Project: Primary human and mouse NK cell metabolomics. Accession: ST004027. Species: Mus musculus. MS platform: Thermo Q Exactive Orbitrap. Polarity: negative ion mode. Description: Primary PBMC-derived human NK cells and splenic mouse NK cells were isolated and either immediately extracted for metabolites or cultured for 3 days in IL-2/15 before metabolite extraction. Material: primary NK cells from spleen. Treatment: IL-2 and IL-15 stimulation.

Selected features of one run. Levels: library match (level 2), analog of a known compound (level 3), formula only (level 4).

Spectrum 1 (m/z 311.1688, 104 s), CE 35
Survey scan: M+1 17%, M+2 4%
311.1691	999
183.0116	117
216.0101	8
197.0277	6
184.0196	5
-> Likely formula C17H28O3S ([M-H]-, ion C17H27O3S-). Estimated probability 0.98.
Peaks:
- 183.0116 = C8H7O3S-
- 197.0277 = C9H9O3S-
- 311.1691 = C17H27O3S- (precursor)
Candidates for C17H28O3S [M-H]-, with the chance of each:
- 13% 4-undecan-3-ylbenzenesulfonic acid, CCCCCCCCC(CC)c1ccc(S(=O)(=O)O)cc1
- 11% 4-undecan-6-ylbenzenesulfonic acid, CCCCCC(CCCCC)c1ccc(S(=O)(=O)O)cc1
- 7% C11-LAS, CCCCCCC(CCCC)c1ccc(S(=O)(=O)O)cc1
- 7% 4-undecan-2-ylbenzenesulfonic acid, CCCCCCCCCC(C)c1ccc(S(=O)(=O)O)cc1
- 62% none of these

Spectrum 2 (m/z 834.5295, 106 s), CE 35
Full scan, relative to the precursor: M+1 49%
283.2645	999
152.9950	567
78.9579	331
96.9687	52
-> Likely formula C46H78NO10P ([M-H]-, ion C46H77NO10P-). Class: Glycerophospholipids. Estimated probability 0.98.
Peaks:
- 78.9579 = O3P-
- 96.9687 = H2O4P-
- 152.9950 = C3H6O5P-
- 283.2645 = C18H35O2-

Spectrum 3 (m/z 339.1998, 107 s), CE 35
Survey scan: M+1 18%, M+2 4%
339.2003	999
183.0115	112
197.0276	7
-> Likely formula C19H32O3S ([M-H]-, ion C19H31O3S-). Estimated probability 0.95.
Peaks:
- 197.0276 = C9H9O3S-
- 339.2003 = C19H31O3S- (precursor)

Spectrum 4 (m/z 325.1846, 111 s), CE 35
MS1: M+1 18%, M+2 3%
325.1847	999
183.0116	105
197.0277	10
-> Likely formula C18H30O3S ([M-H]-, ion C18H29O3S-). Estimated probability 0.99.
Peaks:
- 183.0116 = C8H7O3S-
- 197.0277 = C9H9O3S-
- 325.1847 = C18H29O3S- (precursor)
Candidates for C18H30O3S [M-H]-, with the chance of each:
- 17% 4-dodecan-3-ylbenzenesulfonic acid, CCCCCCCCCC(CC)c1ccc(S(=O)(=O)O)cc1
- 12% 4-dodecan-6-ylbenzenesulfonic acid, CCCCCCC(CCCCC)c1ccc(S(=O)(=O)O)cc1
- 6% 4-dodecan-2-ylbenzenesulfonic acid, CCCCCCCCCCC(C)c1ccc(S(=O)(=O)O)cc1
- 5% Dodecylbenzenesulfonic acid, CCCCCCCCCCCCc1ccc(S(=O)(=O)O)cc1
- 60% none of these

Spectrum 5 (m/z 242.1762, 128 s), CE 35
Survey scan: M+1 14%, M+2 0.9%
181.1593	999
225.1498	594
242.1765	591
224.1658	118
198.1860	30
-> Likely formula C13H25NO3 ([M-H]-, ion C13H24NO3-). Estimated probability 1.00.
Peaks:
- 181.1593 = C12H21O- (loss of CH3NO2)
- 224.1658 = C13H22NO2- (loss of H2O)
- 225.1498 = C13H21O3- (loss of NH3)
- 242.1765 = C13H24NO3- (precursor)
Candidates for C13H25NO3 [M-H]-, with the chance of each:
- 17% 13-amino-13-oxotridecanoic acid, NC(=O)CCCCCCCCCCCC(=O)O (in silico)
- 83% none of these

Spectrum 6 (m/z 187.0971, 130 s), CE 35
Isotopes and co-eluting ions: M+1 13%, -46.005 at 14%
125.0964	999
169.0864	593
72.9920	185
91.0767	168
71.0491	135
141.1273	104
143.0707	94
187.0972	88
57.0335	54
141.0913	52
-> Composition C9H15O4-; not identified further. Estimated probability 1.00.
Peaks:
- 57.0335 = C3H5O-
- 71.0491 = C4H7O-
- 72.9920 = C2HO3-
- 91.0767 = C4H11O2- (loss of C5H4O2)
- 125.0964 = C8H13O- (loss of CH2O3)
- 141.0913 = C8H13O2- (loss of CH2O2)
- 143.0707 = C7H11O3- (loss of C2H4O)
- 169.0864 = C9H13O3- (loss of H2O)
- 187.0972 = C9H15O4- (precursor)

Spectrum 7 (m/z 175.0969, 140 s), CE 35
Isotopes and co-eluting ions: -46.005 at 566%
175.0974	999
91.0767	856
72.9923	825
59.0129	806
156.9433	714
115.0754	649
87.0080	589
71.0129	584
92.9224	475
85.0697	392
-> Composition C8H15O4-; not identified further. This ion alone may not settle the call. Estimated probability 0.96.
Peaks:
- 59.0129 = C2H3O2-
- 71.0129 = C3H3O2-
- 72.9923 = C2HO3-
- 87.0080 = C3H3O3- (loss of C5H12O)
- 91.0767 = C4H11O2- (loss of C4H4O2)
- 115.0754 = C6H11O2- (loss of C2H4O2)
- 175.0974 = C8H15O4- (precursor)

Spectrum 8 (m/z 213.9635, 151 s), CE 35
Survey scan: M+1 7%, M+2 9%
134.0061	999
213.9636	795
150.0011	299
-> Formula only (level 4): C7H5NO3S2, [M-H]-.
Peaks:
- 134.0061 = C7H4NS- (loss of SO3)
- 150.0011 = C7H4NOS- (loss of O2S)
- 213.9636 = C7H4NO3S2- (precursor)

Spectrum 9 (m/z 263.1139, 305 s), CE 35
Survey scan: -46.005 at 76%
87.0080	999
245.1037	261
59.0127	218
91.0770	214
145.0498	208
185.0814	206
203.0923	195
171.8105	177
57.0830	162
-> Best ion formula, uncertain: C11H19O7-. Estimated probability 0.78.
Peaks:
- 59.0127 = C2H3O2-
- 87.0080 = C3H3O3-
- 91.0770 = C4H11O2-
- 145.0498 = C6H9O4-
- 185.0814 = C9H13O4- (loss of C2H6O3)
- 203.0923 = C9H15O5- (loss of C2H4O2)
- 245.1037 = C11H17O6- (loss of H2O)

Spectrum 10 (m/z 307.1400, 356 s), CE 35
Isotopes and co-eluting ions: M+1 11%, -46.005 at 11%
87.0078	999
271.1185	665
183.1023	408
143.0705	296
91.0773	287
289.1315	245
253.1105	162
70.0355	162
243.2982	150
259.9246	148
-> Precursor ion composition C13H23O8-; no structure assigned.
Peaks:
- 87.0078 = C3H3O3-
- 91.0773 = C4H11O2-
- 143.0705 = C7H11O3-
- 183.1023 = C10H15O3-
- 253.1105 = C13H17O5- (loss of 3 H2O)
- 271.1185 = C13H19O6- (loss of 2 H2O)
- 289.1315 = C13H21O7- (loss of H2O)

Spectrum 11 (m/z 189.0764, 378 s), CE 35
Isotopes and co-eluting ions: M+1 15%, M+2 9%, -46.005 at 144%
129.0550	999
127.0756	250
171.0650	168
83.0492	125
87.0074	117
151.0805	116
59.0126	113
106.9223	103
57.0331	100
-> Composition C8H13O5-; not identified further. Estimated probability 1.00.
Peaks:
- 57.0331 = C3H5O-
- 59.0126 = C2H3O2-
- 83.0492 = C5H7O-
- 87.0074 = C3H3O3-
- 127.0756 = C7H11O2- (loss of CH2O3)
- 129.0550 = C6H9O3- (loss of C2H4O2)

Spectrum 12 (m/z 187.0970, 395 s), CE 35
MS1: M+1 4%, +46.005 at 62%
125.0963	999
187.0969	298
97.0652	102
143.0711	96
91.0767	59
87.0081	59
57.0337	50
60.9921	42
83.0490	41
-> Composition C9H15O4-; not identified further. Estimated probability 0.92.
Peaks:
- 57.0337 = C3H5O-
- 60.9921 = CHO3-
- 83.0490 = C5H7O-
- 87.0081 = C3H3O3-
- 91.0767 = C4H11O2- (loss of C5H4O2)
- 97.0652 = C6H9O- (loss of C3H6O3)
- 125.0963 = C8H13O- (loss of CH2O3)
- 143.0711 = C7H11O3- (loss of C2H4O)
- 187.0969 = C9H15O4- (precursor)

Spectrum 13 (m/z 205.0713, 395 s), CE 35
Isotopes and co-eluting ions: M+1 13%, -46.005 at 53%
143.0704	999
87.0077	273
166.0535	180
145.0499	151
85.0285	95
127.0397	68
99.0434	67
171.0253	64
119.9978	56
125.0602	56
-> Composition C8H13O6-; not identified further. Estimated probability 0.92.
Peaks:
- 85.0285 = C4H5O2-
- 87.0077 = C3H3O3-
- 125.0602 = C7H9O2- (loss of CH4O4)
- 127.0397 = C6H7O3- (loss of C2H6O3)
- 143.0704 = C7H11O3- (loss of CH2O3)
- 145.0499 = C6H9O4- (loss of C2H4O2)

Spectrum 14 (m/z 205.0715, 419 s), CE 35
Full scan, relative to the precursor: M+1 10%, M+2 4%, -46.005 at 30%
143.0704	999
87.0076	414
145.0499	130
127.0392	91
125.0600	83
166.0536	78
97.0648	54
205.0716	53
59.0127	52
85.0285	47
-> Composition C8H13O6-; not identified further. Estimated probability 0.92.
Peaks:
- 59.0127 = C2H3O2-
- 85.0285 = C4H5O2-
- 87.0076 = C3H3O3-
- 97.0648 = C6H9O-
- 125.0600 = C7H9O2- (loss of CH4O4)
- 127.0392 = C6H7O3- (loss of C2H6O3)
- 143.0704 = C7H11O3- (loss of CH2O3)
- 145.0499 = C6H9O4- (loss of C2H4O2)
- 205.0716 = C8H13O6- (precursor)

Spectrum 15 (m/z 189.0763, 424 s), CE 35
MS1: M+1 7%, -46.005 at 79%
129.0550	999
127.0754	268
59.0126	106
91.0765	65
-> Composition C8H13O5-; not identified further. Estimated probability 1.00.
Peaks:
- 59.0126 = C2H3O2-
- 91.0765 = C4H11O2- (loss of C4H2O3)
- 127.0754 = C7H11O2- (loss of CH2O3)
- 129.0550 = C6H9O3- (loss of C2H4O2)

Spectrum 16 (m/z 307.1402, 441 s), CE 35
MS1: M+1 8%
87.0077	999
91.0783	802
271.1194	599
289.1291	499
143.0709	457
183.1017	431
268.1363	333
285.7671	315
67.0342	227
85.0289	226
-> Formula C13H24O8 ([M-H]-), rings plus double bonds: 2. No structure assigned.
Peaks:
- 85.0289 = C4H5O2-
- 87.0077 = C3H3O3-
- 91.0783 = C4H11O2-
- 143.0709 = C7H11O3-
- 183.1017 = C10H15O3-
- 271.1194 = C13H19O6- (loss of 2 H2O)
- 289.1291 = C13H21O7- (loss of H2O)

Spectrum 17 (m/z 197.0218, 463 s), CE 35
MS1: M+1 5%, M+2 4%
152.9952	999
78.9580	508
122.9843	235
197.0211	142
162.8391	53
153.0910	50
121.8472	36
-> Composition C5H10O6P-; not identified further. Estimated probability 1.00.
Peaks:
- 78.9580 = O3P-
- 122.9843 = C2H4O4P- (loss of C3H6O2)
- 152.9952 = C3H6O5P- (loss of C2H4O)
- 197.0211 = C5H10O6P- (precursor)

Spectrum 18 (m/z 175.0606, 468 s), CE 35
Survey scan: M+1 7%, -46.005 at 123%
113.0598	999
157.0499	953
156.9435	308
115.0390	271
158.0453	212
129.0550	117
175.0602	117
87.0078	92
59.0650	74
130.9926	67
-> Composition C7H11O5-; not identified further. Estimated probability 0.99.
Peaks:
- 87.0078 = C3H3O3- (loss of C4H8O2)
- 113.0598 = C6H9O2- (loss of CH2O3)
- 115.0390 = C5H7O3- (loss of C2H4O2)
- 129.0550 = C6H9O3- (loss of CH2O2)
- 157.0499 = C7H9O4- (loss of H2O)
- 175.0602 = C7H11O5- (precursor)

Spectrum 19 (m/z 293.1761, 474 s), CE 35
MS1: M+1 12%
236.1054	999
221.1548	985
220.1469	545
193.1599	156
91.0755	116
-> Likely formula C17H26O4 ([M-H]-, ion C17H25O4-). Estimated probability 0.97.
Peaks:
- 91.0755 = C4H11O2-
- 193.1599 = C13H21O-
- 221.1548 = C14H21O2- (loss of C3H4O2)
Candidates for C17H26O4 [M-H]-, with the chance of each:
- 18% CC(C)(C)C1=CC(O)(CCC(=O)O)C=C(C(C)(C)C)C1=O
- 4% CCOC(=O)C1=CC(O)(C(C)(C)C)C(=O)C(C(C)(C)C)=C1
- 4% (3,5-ditert-butyl-4-hydroxyphenyl) 3-hydroxypropanoate, CC(C)(C)c1cc(OC(=O)CCO)cc(C(C)(C)C)c1O
- 74% none of these

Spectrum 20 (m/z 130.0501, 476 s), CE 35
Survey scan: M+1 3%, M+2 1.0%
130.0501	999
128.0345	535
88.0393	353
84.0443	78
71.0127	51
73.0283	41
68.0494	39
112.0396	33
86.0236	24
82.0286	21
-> Level 3: C5H9NO3 | [M-H]- | 4-hydroxyproline or isomer | O=C(O)C1CC(O)CN1.
Peaks:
- 68.0494 = C4H6N- (loss of CH2O3)
- 71.0127 = C3H3O2- (loss of C2H5NO)
- 73.0283 = C3H5O2- (loss of C2H3NO)
- 82.0286 = C4H4NO- (loss of CH4O2)
- 84.0443 = C4H6NO- (loss of CH2O2)
- 86.0236 = C3H4NO2- (loss of C2H4O)
- 112.0396 = C5H6NO2- (loss of H2O)
- 130.0501 = C5H8NO3- (precursor)

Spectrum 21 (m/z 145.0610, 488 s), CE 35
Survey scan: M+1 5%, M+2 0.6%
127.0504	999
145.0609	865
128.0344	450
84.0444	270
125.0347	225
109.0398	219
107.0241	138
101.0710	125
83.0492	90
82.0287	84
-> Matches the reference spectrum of Glutamine. Formula C5H10N2O3, ion [M-H]-, structure NC(=O)CCC(N)C(=O)O. The spectrum does not separate it from Ala-gly (CC(N)C(=O)NCC(=O)O).
Peaks:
- 82.0287 = C4H4NO- (loss of CH5NO2)
- 84.0444 = C4H6NO- (loss of CH3NO2)
- 101.0710 = C4H9N2O- (loss of CO2)
- 109.0398 = C5H5N2O- (loss of 2 H2O)
- 127.0504 = C5H7N2O2- (loss of H2O)
- 128.0344 = C5H6NO3- (loss of NH3)
- 145.0609 = C5H9N2O3- (precursor)

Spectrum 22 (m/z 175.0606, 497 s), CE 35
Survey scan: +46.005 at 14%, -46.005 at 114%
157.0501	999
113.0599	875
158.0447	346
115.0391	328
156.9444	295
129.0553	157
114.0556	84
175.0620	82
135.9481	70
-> Composition C7H11O5-; not identified further. Estimated probability 0.99.
Peaks:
- 113.0599 = C6H9O2- (loss of CH2O3)
- 115.0391 = C5H7O3- (loss of C2H4O2)
- 129.0553 = C6H9O3- (loss of CH2O2)
- 157.0501 = C7H9O4- (loss of H2O)
- 175.0620 = C7H11O5- (precursor)

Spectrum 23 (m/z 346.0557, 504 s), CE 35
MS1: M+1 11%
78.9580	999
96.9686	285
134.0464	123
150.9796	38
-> Neutral formula C10H14N5O7P ([M-H]-); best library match adenosine 5'-monophosphate, SMILES c12ncn(C3OC(COP(=O)(O)O)C(O)C3O)c1ncnc2N. Ambiguous: 2'-Deoxyguanosine 5'-monophosphate (Nc1nc(=O)c2ncn(C3CC(O)C(COP(=O)(O)O)O3)c2[nH]1) fits too.
Peaks:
- 78.9580 = O3P-
- 96.9686 = H2O4P-

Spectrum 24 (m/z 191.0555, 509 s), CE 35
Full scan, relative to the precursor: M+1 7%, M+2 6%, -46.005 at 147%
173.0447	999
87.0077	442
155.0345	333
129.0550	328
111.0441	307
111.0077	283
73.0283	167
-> Best ion formula, uncertain: C7H11O6-. Estimated probability 0.72.
Peaks:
- 73.0283 = C3H5O2-
- 87.0077 = C3H3O3-
- 111.0077 = C5H3O3- (loss of C2H8O3)
- 111.0441 = C6H7O2- (loss of CH4O4)
- 129.0550 = C6H9O3- (loss of CH2O3)
- 155.0345 = C7H7O4- (loss of 2 H2O)
- 173.0447 = C7H9O5- (loss of H2O)

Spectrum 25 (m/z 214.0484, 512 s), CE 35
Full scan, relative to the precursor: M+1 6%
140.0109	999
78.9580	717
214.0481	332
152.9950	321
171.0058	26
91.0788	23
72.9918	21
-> Composition C5H13NO6P-; not identified further. Estimated probability 1.00.
Peaks:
- 78.9580 = O3P-
- 140.0109 = C2H7NO4P- (loss of C3H6O2)
- 152.9950 = C3H6O5P- (loss of C2H7NO)
- 214.0481 = C5H13NO6P- (precursor)

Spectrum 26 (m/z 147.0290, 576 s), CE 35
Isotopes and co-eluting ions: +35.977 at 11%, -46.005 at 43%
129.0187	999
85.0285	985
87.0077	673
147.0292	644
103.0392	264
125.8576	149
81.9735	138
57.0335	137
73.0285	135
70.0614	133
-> Composition C5H7O5-; not identified further. Estimated probability 1.00.
Peaks:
- 57.0335 = C3H5O- (loss of C2H2O4)
- 73.0285 = C3H5O2- (loss of C2H2O3)
- 85.0285 = C4H5O2- (loss of CH2O3)
- 87.0077 = C3H3O3- (loss of C2H4O2)
- 103.0392 = C4H7O3- (loss of CO2)
- 129.0187 = C5H5O4- (loss of H2O)
- 147.0292 = C5H7O5- (precursor)

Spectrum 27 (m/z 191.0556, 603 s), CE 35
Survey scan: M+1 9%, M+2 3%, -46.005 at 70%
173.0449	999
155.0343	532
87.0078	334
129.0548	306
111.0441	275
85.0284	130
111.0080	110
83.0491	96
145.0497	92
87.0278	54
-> Best ion formula, uncertain: C7H11O6-. Estimated probability 0.72.
Peaks:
- 83.0491 = C5H7O-
- 85.0284 = C4H5O2-
- 87.0078 = C3H3O3-
- 111.0080 = C5H3O3- (loss of C2H8O3)
- 111.0441 = C6H7O2- (loss of CH4O4)
- 129.0548 = C6H9O3- (loss of CH2O3)
- 145.0497 = C6H9O4- (loss of CH2O2)
- 155.0343 = C7H7O4- (loss of 2 H2O)
- 173.0449 = C7H9O5- (loss of H2O)

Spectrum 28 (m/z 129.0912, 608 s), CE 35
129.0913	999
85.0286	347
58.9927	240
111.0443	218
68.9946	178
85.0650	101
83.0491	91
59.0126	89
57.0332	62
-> Likely formula C7H14O2 ([M-H]-, ion C7H13O2-). Estimated probability 0.99.
Peaks:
- 57.0332 = C3H5O- (loss of C4H8O)
- 59.0126 = C2H3O2- (loss of C5H10)
- 83.0491 = C5H7O- (loss of C2H6O)
- 85.0286 = C4H5O2- (loss of C3H8)
- 85.0650 = C5H9O- (loss of C2H4O)
- 129.0913 = C7H13O2- (precursor)
Candidates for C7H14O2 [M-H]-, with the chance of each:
- 19% 5-methylhexanoic acid, CC(C)CCCC(=O)O
- 13% CCC(C)CCC(=O)O
- 7% Heptanoate, CCCCCCC(=O)O
- 3% CCCC(C)CC(=O)O
- 3% 3,4-dimethyl valeric acid, CC(C)C(C)CC(=O)O
- 55% none of these

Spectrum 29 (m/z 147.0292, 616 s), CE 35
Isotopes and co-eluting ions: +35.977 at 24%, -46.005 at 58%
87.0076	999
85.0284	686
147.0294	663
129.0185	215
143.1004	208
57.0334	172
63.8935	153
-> Composition C5H7O5-; not identified further. Estimated probability 1.00.
Peaks:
- 57.0334 = C3H5O- (loss of C2H2O4)
- 85.0284 = C4H5O2- (loss of CH2O3)
- 87.0076 = C3H3O3- (loss of C2H4O2)
- 129.0185 = C5H5O4- (loss of H2O)
- 147.0294 = C5H7O5- (precursor)

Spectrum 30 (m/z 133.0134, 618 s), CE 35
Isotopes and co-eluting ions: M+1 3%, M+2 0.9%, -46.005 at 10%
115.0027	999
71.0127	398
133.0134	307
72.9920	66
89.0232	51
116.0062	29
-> Malic acid, C4H6O5, [M-H]-, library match (level 2). SMILES O=C(O)CC(O)C(=O)O.
Peaks:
- 71.0127 = C3H3O2- (loss of CH2O3)
- 72.9920 = C2HO3- (loss of C2H4O2)
- 89.0232 = C3H5O3- (loss of CO2)
- 115.0027 = C4H3O4- (loss of H2O)
- 133.0134 = C4H5O5- (precursor)

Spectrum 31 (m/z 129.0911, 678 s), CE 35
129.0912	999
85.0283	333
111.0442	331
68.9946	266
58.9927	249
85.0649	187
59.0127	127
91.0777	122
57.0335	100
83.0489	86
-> Likely formula C7H14O2 ([M-H]-, ion C7H13O2-). Estimated probability 0.98.
Peaks:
- 57.0335 = C3H5O- (loss of C4H8O)
- 59.0127 = C2H3O2- (loss of C5H10)
- 83.0489 = C5H7O- (loss of C2H6O)
- 85.0283 = C4H5O2- (loss of C3H8)
- 85.0649 = C5H9O- (loss of C2H4O)
- 91.0777 = C4H11O2- (loss of C3H2)
- 129.0912 = C7H13O2- (precursor)
Candidates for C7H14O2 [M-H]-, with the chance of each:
- 19% 5-methylhexanoic acid, CC(C)CCCC(=O)O
- 13% CCC(C)CCC(=O)O
- 7% Heptanoate, CCCCCCC(=O)O
- 3% CCCC(C)CC(=O)O
- 3% 3,4-dimethyl valeric acid, CC(C)C(C)CC(=O)O
- 55% none of these

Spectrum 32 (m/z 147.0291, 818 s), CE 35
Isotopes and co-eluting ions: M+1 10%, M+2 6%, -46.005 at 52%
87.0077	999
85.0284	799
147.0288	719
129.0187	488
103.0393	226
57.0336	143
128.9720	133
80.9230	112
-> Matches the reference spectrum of Citramalic acid. Formula C5H8O5, ion [M-H]-, structure CC(O)(CC(=O)O)C(=O)O.
Peaks:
- 57.0336 = C3H5O- (loss of C2H2O4)
- 85.0284 = C4H5O2- (loss of CH2O3)
- 87.0077 = C3H3O3- (loss of C2H4O2)
- 103.0393 = C4H7O3- (loss of CO2)
- 129.0187 = C5H5O4- (loss of H2O)
- 147.0288 = C5H7O5- (precursor)

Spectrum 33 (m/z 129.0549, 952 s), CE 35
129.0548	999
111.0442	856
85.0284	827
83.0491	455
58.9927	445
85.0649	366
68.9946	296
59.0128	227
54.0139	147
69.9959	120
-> Composition C6H9O3-; not identified further. Estimated probability 0.91.
Peaks:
- 59.0128 = C2H3O2- (loss of C4H6O)
- 83.0491 = C5H7O- (loss of CH2O2)
- 85.0284 = C4H5O2- (loss of C2H4O)
- 85.0649 = C5H9O- (loss of CO2)
- 111.0442 = C6H7O2- (loss of H2O)
- 129.0548 = C6H9O3- (precursor)

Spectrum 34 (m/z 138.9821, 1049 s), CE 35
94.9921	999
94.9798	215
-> Composition CH3N2O4S-; not identified further. Estimated probability 0.91.

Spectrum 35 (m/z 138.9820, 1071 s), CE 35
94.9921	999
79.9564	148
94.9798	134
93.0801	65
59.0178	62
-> Composition CH3N2O4S-; not identified further. Estimated probability 0.91.

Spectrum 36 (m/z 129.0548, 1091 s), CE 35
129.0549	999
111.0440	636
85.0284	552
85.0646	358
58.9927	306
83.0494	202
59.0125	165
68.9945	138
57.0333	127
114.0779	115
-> Composition C6H9O3-; not identified further. Estimated probability 0.91.
Peaks:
- 57.0333 = C3H5O- (loss of C3H4O2)
- 59.0125 = C2H3O2- (loss of C4H6O)
- 83.0494 = C5H7O- (loss of CH2O2)
- 85.0284 = C4H5O2- (loss of C2H4O)
- 85.0646 = C5H9O- (loss of CO2)
- 111.0440 = C6H7O2- (loss of H2O)
- 129.0549 = C6H9O3- (precursor)

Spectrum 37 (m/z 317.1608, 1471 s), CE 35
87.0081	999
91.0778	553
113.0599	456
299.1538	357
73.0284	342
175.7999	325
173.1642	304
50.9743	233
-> C15H25O7- fits the precursor and fragments; [M-H]- of C15H26O7. Structure not assigned.
Peaks:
- 73.0284 = C3H5O2-
- 87.0081 = C3H3O3-
- 91.0778 = C4H11O2-
- 113.0599 = C6H9O2-
- 299.1538 = C15H23O6- (loss of H2O)

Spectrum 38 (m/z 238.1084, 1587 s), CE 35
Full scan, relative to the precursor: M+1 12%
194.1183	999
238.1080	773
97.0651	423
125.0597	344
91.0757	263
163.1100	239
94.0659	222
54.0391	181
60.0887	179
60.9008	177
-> Ion C12H16NO4-; neutral C12H17NO4, RDBE 5; structure open.
Peaks:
- 91.0757 = C4H11O2-
- 94.0659 = C6H8N-
- 97.0651 = C6H9O-
- 125.0597 = C7H9O2-
- 194.1183 = C11H16NO2- (loss of CO2)
- 238.1080 = C12H16NO4- (precursor)
